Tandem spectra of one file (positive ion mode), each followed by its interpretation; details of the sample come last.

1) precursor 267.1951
strong (>30%): 81.070 [C6H9+ (C10H18O3 lost)] 93.070 [C7H9+ (C9H18O3 lost)] 95.049 [C6H7O+ (C10H20O2 lost)] 249.185 [C16H25O2+ (H2O lost)] 267.195 [C16H27O3+ precursor]
medium (5-30%): 67.055 [C5H7+] 69.070 [C5H9+ (C11H18O3 lost)] 71.049 [C4H7O+ (C12H20O2 lost)] 79.054 [C6H7+ (C10H20O3 lost)] 83.086 [C6H11+ (C10H16O3 lost)] 95.085 [C7H11+ (C9H16O3 lost)] 97.065 [C6H9O+ (C10H18O2 lost)] 105.070 [C8H9+ (C8H18O3 lost)] 107.086 [C8H11+ (C8H16O3 lost)] 109.101 [C8H13+ (C8H14O3 lost)] 121.101 [C9H13+ (C7H14O3 lost)] 133.101 [C10H13+ (C6H14O3 lost)] 207.174
Interpretation: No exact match. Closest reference: FA 18:2;O3 ([M+H-2H2O]+ 293.2111), shifted by -26.0157 (-C2H2). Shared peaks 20, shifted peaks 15. Ion formula C16H27O3+. The scaffold is a hypothesis. It comes off at 5.1 min.

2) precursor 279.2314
strong (>30%): 67.055 [C5H7+] 81.070 [C6H9+ (C12H22O2 lost)] 93.070 [C7H9+ (C11H22O2 lost)] 95.086 [C7H11+ (C11H20O2 lost)] 107.085 [C8H11+ (C10H20O2 lost)] 109.101 [C8H13+ (C10H18O2 lost)] 121.101 [C9H13+ (C9H18O2 lost)] 123.117 [C9H15+ (C9H16O2 lost)] 125.060 [C7H9O2+ (C11H22 lost)] 279.232 [C18H31O2+ precursor]
medium (5-30%): 57.070 [C4H9+] 69.070 [C5H9+] 71.086 [C5H11+] 97.065 [C6H9O+ (C12H22O lost)] 99.080 [C6H11O+ (C12H20O lost)] 135.117 [C10H15+ (C8H16O2 lost)] 147.117 [C11H15+ (C7H16O2 lost)] 219.138
Interpretation: Ion formula C18H31O2+; adduct and structure open. Likely class: Fatty Acyls. It comes off at 5.1 min.

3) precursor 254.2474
strong (>30%): 100.076 [C5H10NO+ (C11H22 lost)] 254.248 [C16H32NO+ precursor]
medium (5-30%): 55.055 [C4H7+ (C12H25NO lost)] 57.070 [C4H9+ (C12H23NO lost)] 67.055 [C5H7+ (C11H25NO lost)] 69.070 [C5H9+ (C11H23NO lost)] 71.086 [C5H11+ (C11H21NO lost)] 81.070 [C6H9+ (C10H23NO lost)] 83.085 [C6H11+ (C10H21NO lost)] 86.060 [C4H8NO+ (C12H24 lost)] 93.070 [C7H9+ (C9H23NO lost)] 95.085 [C7H11+ (C9H21NO lost)] 107.085 [C8H11+ (C8H21NO lost)] 109.101 [C8H13+ (C8H19NO lost)] 121.101 [C9H13+ (C7H19NO lost)] 135.116 [C10H15+ (C6H17NO lost)] 195.138 237.185
Interpretation: Ion formula C16H32NO+; adduct and structure open. It comes off at 5.2 min.

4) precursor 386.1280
strong (>30%): 105.070 [C8H9+] 229.109 [C12H13N4O+ (C6H7NO2S lost)] 231.124 [C12H15N4O+ (C6H5NO2S lost)] 386.128 [C18H20N5O3S+ precursor]
medium (5-30%): 108.044 [C6H6NO+] 230.115 [C12H14N4O+•]
weak (<5%): 106.066 [C7H8N+] 109.101 [C8H13+] 156.012 [C6H6NO2S+] 238.117
Interpretation: Likely formula C18H19N5O3S ([M+H]+, ion C18H20N5O3S+). It comes off at 5.2 min.

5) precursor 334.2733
strong (>30%): 316.263 [C21H34NO+ (H2O lost)] 334.273 [C21H36NO2+ precursor]
weak (<5%): 84.959 246.855 288.267 [C20H34N+ (CH2O2 lost)] 317.265
Interpretation: Ion formula C21H36NO2+; adduct and structure open. It comes off at 5.2 min.

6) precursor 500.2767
strong (>30%): 62.060 [C2H8NO+] 81.070 [C6H9+] 91.054 [C7H7+] 117.070 [C9H9+] 119.085 [C9H11+] 131.086 [C10H11+] 201.164 [C15H21+] 243.210 [C18H27+] 267.210 [C20H27+] 285.221 [C20H29O+] 359.258 [C23H35O3+ (C2H8NO4P lost)]
medium (5-30%): 67.055 [C5H7+] 79.054 [C6H7+] 98.984 [H4O4P+] 105.070 [C8H9+] 129.054 [C6H9O3+] 133.101 [C10H13+] 145.101 [C11H13+]
Interpretation: [M+H]+ of LPE 20:5, C25H42NO7P (rule-based lipid annotation). It comes off at 5.2 min.

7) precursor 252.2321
strong (>30%): 67.054 [C5H7+ (C11H23NO lost)] 81.070 [C6H9+ (C10H21NO lost)] 93.070 [C7H9+ (C9H21NO lost)] 95.085 [C7H11+ (C9H19NO lost)] 97.065 [C6H9O+ (C10H21N lost)] 109.101 [C8H13+ (C8H17NO lost)] 119.085 [C9H11+ (C7H19NO lost)] 121.101 [C9H13+ (C7H17NO lost)] 133.101 [C10H13+ (C6H17NO lost)] 217.196 [C16H25+ (H2O + NH3 lost)]
medium (5-30%): 69.070 [C5H9+ (C11H21NO lost)] 79.054 [C6H7+ (C10H23NO lost)] 83.086 [C6H11+ (C10H19NO lost)] 97.101 [C7H13+ (C9H17NO lost)] 107.085 [C8H11+ (C8H19NO lost)] 123.117 [C9H15+ (C7H15NO lost)] 135.116 [C10H15+ (C6H15NO lost)] 235.205
Interpretation: Ion formula C16H30NO+; adduct and structure open. Likely class: Fatty Acyls. It comes off at 5.2 min.

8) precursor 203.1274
strong (>30%): 97.101 [C7H13+ (C3H6O4 lost)] 107.085 [C8H11+ (C2H8O4 lost)] 111.968 121.958 125.096 [C8H13O+ (C2H6O3 lost)]
medium (5-30%): 55.055 [C4H7+ (C6H12O4 lost)] 67.055 [C5H7+ (C5H12O4 lost)] 79.054 [C6H7+ (C4H12O4 lost)] 81.070 [C6H9+ (C4H10O4 lost)] 83.086 [C6H11+ (C4H8O4 lost)] 93.070 [C7H9+ (C3H10O4 lost)] 95.085 [C7H11+ (C3H8O4 lost)] 133.101 135.081 [C9H11O+ (CH8O3 lost)] 139.982 147.117 153.091 [C9H13O2+ (CH6O2 lost)] 203.127 [C10H19O4+ precursor]
Interpretation: Likely formula C10H18O4 ([M+H]+, ion C10H19O4+). It comes off at 5.2 min.
Structure candidates for C10H18O4 [M+H]+, most likely first: COC(=O)CCCCCCCC(=O)O: 0.46; Sebacic acid, O=C(O)CCCCCCCCC(=O)O: 0.21; not listed: 0.33

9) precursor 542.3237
strong (>30%): 104.107 [C5H14NO+] 184.073 [C5H15NO4P+]
medium (5-30%): 60.081 [C3H10N+] 86.096 [C5H12N+] 125.000 [C2H6O4P+] 542.328 [C28H49NO7P+ precursor]
Interpretation: Level 3: LPC 20:5 | C28H48NO7P | [M+H]+. It comes off at 5.2 min.

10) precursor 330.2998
strong (>30%): 312.289 [C19H38NO2+ (H2O lost)] 330.300 [C19H40NO3+ precursor]
medium (5-30%): 69.070 [C5H9+] 81.070 [C6H9+] 83.086 [C6H11+] 95.086 [C7H11+] 97.101 [C7H13+] 109.101 [C8H13+] 142.159 [C9H20N+ (C10H20O3 lost)] 186.149 [C10H20NO2+ (C9H20O lost)] 280.263 [C18H34NO+ (CH6O2 lost)] 313.294
weak (<5%): 55.055 [C4H7+] 57.070 [C4H9+] 133.101 [C10H13+ (C9H27NO3 lost)] 245.226 [C18H29+ (CH11NO3 lost)] 263.236 [C18H31O+ (CH9NO2 lost)]
Interpretation: Likely formula C19H39NO3 ([M+H]+, ion C19H40NO3+). It comes off at 5.2 min.
Structure candidates for C19H39NO3 [M+H]+, most likely first: CCCCCCCCC(N)C(O)CCCCCCCC(=O)OC (in silico): 0.06; methyl 9-amino-10-hydroxyoctadecanoate, CCCCCCCCC(O)C(N)CCCCCCCC(=O)OC: 0.06; not listed: 0.88

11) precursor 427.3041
strong (>30%): 57.070 [C4H9+] 67.055 [C5H7+] 69.034 [C4H5O+] 69.070 [C5H9+] 81.034 [C5H5O+] 81.070 [C6H9+] 83.049 [C5H7O+] 95.085 [C7H11+] 97.101 [C7H13+] 109.101 [C8H13+] 111.044 [C6H7O2+] 129.055 [C6H9O3+] 245.227 [C18H29+ (C6H14O6 lost)]
medium (5-30%): 85.029 [C4H5O2+] 121.101 [C9H13+] 123.117 [C9H15+] 149.132 [C11H17+] 263.239
Interpretation: Ion formula C24H43O6+; adduct and structure open. Likely class: Fatty Acyls. It comes off at 5.3 min.
Structure candidates, most likely first: CCCCCC=CCC=CCCCCCCCC(=O)OC(CO)C1OCC(O)C1O as [M+H]+: 0.09; CCCCCCC(O)CC=CCCCCCCCC(=O)OC(CO)C1OCC(O)C1O as [M+H-H2O]+: 0.04; not listed: 0.87

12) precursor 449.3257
strong (>30%): 271.205 [C19H27O+ (C8H18O4 lost)] 289.215 [C19H29O2+ (C8H16O3 lost)]
medium (5-30%): 85.065 [C5H9O+] 145.101 [C11H13+] 159.117 [C12H15+] 253.195 272.209 431.316 [C27H43O4+ (H2O lost)] 449.324 [C27H45O5+ precursor]
weak (<5%): 147.117 [C11H15+]
Interpretation: Ion formula C27H45O5+; adduct and structure open. Likely class: Steroids and steroid derivatives. It comes off at 5.3 min.

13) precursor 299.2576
strong (>30%): 57.070 [C4H9+] 67.055 [C5H7+] 69.070 [C5H9+] 81.070 [C6H9+] 83.086 [C6H11+] 95.086 [C7H11+] 97.101 [C7H13+] 109.101 [C8H13+ (C10H22O3 lost)] 111.117 [C8H15+ (C10H20O3 lost)] 161.132 [C12H17+ (C6H18O3 lost)] 245.226 [C18H29+ (3 H2O lost)] 263.237 [C18H31O+ (2 H2O lost)]
medium (5-30%): 71.086 [C5H11+] 93.070 [C7H9+] 107.086 [C8H11+ (C10H24O3 lost)] 121.101 [C9H13+ (C9H22O3 lost)] 123.117 [C9H15+ (C9H20O3 lost)] 133.101 [C10H13+ (C8H22O3 lost)]
Interpretation: Ion formula C18H35O3+; adduct and structure open. It comes off at 5.3 min.

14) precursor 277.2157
strong (>30%): 81.070 [C6H9+ (C12H20O2 lost)] 93.070 [C7H9+ (C11H20O2 lost)] 107.085 [C8H11+ (C10H18O2 lost)] 121.101 [C9H13+ (C9H16O2 lost)] 133.101 [C10H13+ (C8H16O2 lost)] 135.117 [C10H15+ (C8H14O2 lost)] 213.079 277.216 [C18H29O2+ precursor]
medium (5-30%): 67.055 [C5H7+] 79.054 [C6H7+ (C12H22O2 lost)] 95.086 [C7H11+ (C11H18O2 lost)] 105.070 [C8H9+ (C10H20O2 lost)] 109.101 [C8H13+ (C10H16O2 lost)] 147.117 [C11H15+ (C7H14O2 lost)] 149.133 [C11H17+ (C7H12O2 lost)] 231.090 237.011 259.206 [C18H27O+ (H2O lost)]
Interpretation: Ion formula C18H29O2+; adduct and structure open. Likely class: Fatty Acyls. Possibly formed in the source. It comes off at 5.3 min.

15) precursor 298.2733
strong (>30%): 55.055 [C4H7+] 57.070 [C4H9+] 67.054 [C5H7+] 69.070 [C5H9+] 71.086 [C5H11+] 81.070 [C6H9+] 83.086 [C6H11+] 95.086 [C7H11+] 97.101 [C7H13+] 109.101 [C8H13+ (C10H23NO2 lost)] 111.117 [C8H15+ (C10H21NO2 lost)] 121.101 [C9H13+ (C9H23NO2 lost)] 123.117 [C9H15+ (C9H21NO2 lost)] 133.101 [C10H13+ (C8H23NO2 lost)] 147.117 [C11H15+ (C7H21NO2 lost)] 161.132 [C12H17+ (C6H19NO2 lost)] 245.226 [C18H29+ (2 H2O + NH3 lost)]
medium (5-30%): 107.086 [C8H11+ (C10H25NO2 lost)]
Interpretation: Ion formula C18H36NO2+; adduct and structure open. It comes off at 5.3 min.

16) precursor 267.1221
strong (>30%): 107.049 [C7H7O+ (C7H12O4 lost)] 151.112 [C10H15O+ (C4H4O4 lost)] 249.185 267.122 [C14H19O5+ precursor]
medium (5-30%): 67.055 [C5H7+] 69.070 [C5H9+ (C9H10O5 lost)] 71.049 [C4H7O+ (C10H12O4 lost)] 71.086 [C5H11+ (C9H8O5 lost)] 81.070 [C6H9+ (C8H10O5 lost)] 83.049 [C5H7O+ (C9H12O4 lost)] 83.085 [C6H11+ (C8H8O5 lost)] 91.054 [C7H7+ (C7H12O5 lost)] 93.070 [C7H9+ (C7H10O5 lost)] 95.086 [C7H11+ (C7H8O5 lost)] 99.081 [C6H11O+ (C8H8O4 lost)] 101.060 [C5H9O2+ (C9H10O3 lost)] 109.101 [C8H13+ (C6H6O5 lost)] 133.101 [C10H13+ (C4H6O5 lost)]
Interpretation: Ion formula C14H19O5+; adduct and structure open. It comes off at 5.3 min.

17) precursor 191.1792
strong (>30%): 121.101 [C9H13+ (C5H10 lost)] 135.117 [C10H15+ (C4H8 lost)] 191.179 [C14H23+ precursor]
medium (5-30%): 69.070 [C5H9+ (C9H14 lost)] 83.086 [C6H11+ (C8H12 lost)] 93.070 [C7H9+ (C7H14 lost)] 95.085 [C7H11+ (C7H12 lost)] 105.963 107.086 [C8H11+ (C6H12 lost)] 109.101 [C8H13+ (C6H10 lost)] 119.086 [C9H11+ (C5H12 lost)] 128.019 135.081 149.132 [C11H17+ (C3H6 lost)]
weak (<5%): 57.070 [C4H9+ (C10H14 lost)] 107.049 136.120 149.952
Interpretation: Ion formula C14H23+; adduct and structure open. It comes off at 5.3 min.

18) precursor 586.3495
strong (>30%): 104.107 [C5H14NO+] 184.073 [C5H15NO4P+]
medium (5-30%): 60.081 [C3H10N+] 86.097 [C5H12N+] 125.000 [C2H6O4P+] 409.894
weak (<5%): 59.050 [C3H7O+] 316.249 [C17H34NO4+] 487.829
Interpretation: [M+H]+ of PC 22:4, C30H52NO8P. It comes off at 5.3 min.

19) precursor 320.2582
strong (>30%): 320.258 [C20H34NO2+ precursor]
medium (5-30%): 274.853 288.232 [C19H30NO+ (CH4O lost)]
weak (<5%): 61.965 67.054 [C5H7+] 81.070 [C6H9+] 84.960 129.091 [C7H13O2+ (C13H21N lost)] 209.897 212.135 222.973 255.894 260.237 [C18H30N+ (C2H4O2 lost)] 306.178
Interpretation: Ion formula C20H34NO2+; adduct and structure open. It comes off at 5.4 min.
Structure candidates for C20H33NO2 [M+H]+, most likely first: COC1CC2C3CCC4N(C)C(=O)CCC4(C)C3CCC2(C)C1: 0.13; methyl 4-(dodecylamino)benzoate, CCCCCCCCCCCCNc1ccc(C(=O)OC)cc1: 0.07; CON=C1CCC2(C)C(CCC3C4CCC(O)C4(C)CCC32)C1: 0.04; not listed: 0.76

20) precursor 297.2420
strong (>30%): 67.055 [C5H7+] 69.070 [C5H9+] 81.070 [C6H9+] 83.086 [C6H11+] 95.085 [C7H11+] 109.101 [C8H13+ (C10H20O3 lost)] 121.101 [C9H13+ (C9H20O3 lost)] 133.065 [C9H9O+ (C9H24O2 lost)] 232.928 279.231 [C18H31O2+ (H2O lost)]
medium (5-30%): 84.960 93.070 [C7H9+] 97.101 [C7H13+] 107.086 [C8H11+ (C10H22O3 lost)] 123.117 [C9H15+ (C9H18O3 lost)] 179.143 [C12H19O+ (C6H14O2 lost)] 250.939 261.221 [C18H29O+ (2 H2O lost)]
Interpretation: Ion formula C18H33O3+; adduct and structure open. It comes off at 5.5 min.

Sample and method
Organism: Mus musculus
MS platform: Q Exactive
Method: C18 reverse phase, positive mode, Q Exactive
Treatment: sleep deprivation
Extract: methanol-water (4:1)
Material: serum
Strain: C57BL/6N
Study: ONR Primary - plasma
MassIVE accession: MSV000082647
